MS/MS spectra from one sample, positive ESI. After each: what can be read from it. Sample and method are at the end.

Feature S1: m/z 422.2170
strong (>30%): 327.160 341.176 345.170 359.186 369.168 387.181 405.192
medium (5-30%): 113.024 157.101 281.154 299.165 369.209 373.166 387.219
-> C22H32NO7+; most likely C22H28O7 as [M+NH4]+. No structure assigned. Confidence 0.94. Retention 7.8 min.
Fragment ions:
- 405.192 = C22H29O7+ (NH3 lost)
- 387.181 = C22H27O6+ (H2O + NH3 lost)
- 373.166 = C21H25O6+ (CH7NO lost)
- 359.186 = C21H27O5+ (CH5NO2 lost)
- 345.170 = C20H25O5+ (C2H7NO2 lost)
- 341.176 = C21H25O4+ (CH7NO3 lost)
- 327.160 = C20H23O4+ (C2H9NO3 lost)
- 299.165 = C19H23O3+
- 281.154 = C19H21O2+
- 157.101 = C12H13+
- 113.024 = C5H5O3+

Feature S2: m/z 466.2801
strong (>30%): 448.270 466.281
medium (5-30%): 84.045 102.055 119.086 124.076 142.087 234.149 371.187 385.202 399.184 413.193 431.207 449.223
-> Composition C25H40NO7+; not identified further. Confidence 1.00. Retention 7.8 min.
Fragment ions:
- 466.281 = C25H40NO7+ (precursor)
- 448.270 = C25H38NO6+ (H2O lost)
- 385.202 = C23H29O5+ (C2H11NO2 lost)
- 371.187 = C22H27O5+ (C3H13NO2 lost)
- 234.149 = C14H20NO2+
- 142.087 = C7H12NO2+
- 124.076 = C7H10NO+
- 119.086 = C9H11+
- 102.055 = C4H8NO2+
- 84.045 = C4H6NO+

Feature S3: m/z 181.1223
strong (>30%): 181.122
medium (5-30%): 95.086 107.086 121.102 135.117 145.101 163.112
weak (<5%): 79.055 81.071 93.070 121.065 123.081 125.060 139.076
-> Neutral formula C11H16O2 ([M+H]+); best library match Dihydroactinidiolide, SMILES CC1(C)CCCC2(C)OC(=O)C=C12. Compound class: Organoheterocyclic compounds / Benzofurans. Retention 7.8 min.
Fragment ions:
- 181.122 = C11H17O2+ (precursor)
- 163.112 = C11H15O+ (H2O lost)
- 145.101 = C11H13+ (2 H2O lost)
- 139.076 = C8H11O2+ (C3H6 lost)
- 135.117 = C10H15+ (CH2O2 lost)
- 125.060 = C7H9O2+ (C4H8 lost)
- 123.081 = C8H11O+ (C3H6O lost)
- 121.102 = C9H13+ (C2H4O2 lost)
- 121.065 = C8H9O+ (C3H8O lost)
- 107.086 = C8H11+ (C3H6O2 lost)
- 95.086 = C7H11+ (C4H6O2 lost)
- 93.070 = C7H9+ (C4H8O2 lost)
- 81.071 = C6H9+
- 79.055 = C6H7+

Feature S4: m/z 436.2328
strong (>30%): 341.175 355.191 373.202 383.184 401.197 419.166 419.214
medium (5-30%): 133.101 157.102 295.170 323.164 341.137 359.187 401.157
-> C23H34NO7+; most likely C23H30O7 as [M+NH4]+. No structure assigned. Confidence 0.97. Retention 7.9 min.
Fragment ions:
- 401.197 = C23H29O6+ (H2O + NH3 lost)
- 373.202 = C22H29O5+ (CH5NO2 lost)
- 359.187 = C21H27O5+ (C2H7NO2 lost)
- 355.191 = C22H27O4+ (CH7NO3 lost)
- 341.175 = C21H25O4+ (C2H9NO3 lost)
- 323.164 = C21H23O3+
- 295.170 = C20H23O2+
- 157.102 = C12H13+
- 133.101 = C10H13+

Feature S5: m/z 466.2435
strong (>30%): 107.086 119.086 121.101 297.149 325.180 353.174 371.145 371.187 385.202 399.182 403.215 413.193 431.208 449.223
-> C24H36NO8+; most likely C24H32O8 as [M+NH4]+. No structure assigned. Confidence 0.94. Retention 8.0 min.
Fragment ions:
- 431.208 = C24H31O7+ (H2O + NH3 lost)
- 399.182 = C23H27O6+ (CH9NO2 lost)
- 385.202 = C23H29O5+ (CH7NO3 lost)
- 371.187 = C22H27O5+ (C2H9NO3 lost)
- 325.180 = C21H25O3+
- 121.101 = C9H13+
- 119.086 = C9H11+
- 107.086 = C8H11+

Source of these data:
Source given for the study: environmental samples
Mass spectrometer: Q Exactive
Preparation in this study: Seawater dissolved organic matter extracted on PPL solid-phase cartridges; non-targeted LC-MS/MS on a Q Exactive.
Sample metadata: setting: California Current Ecosystem, summer 2019; material: seawater dissolved organic matter, PPL extract; extract: PPL solid-phase extraction
Data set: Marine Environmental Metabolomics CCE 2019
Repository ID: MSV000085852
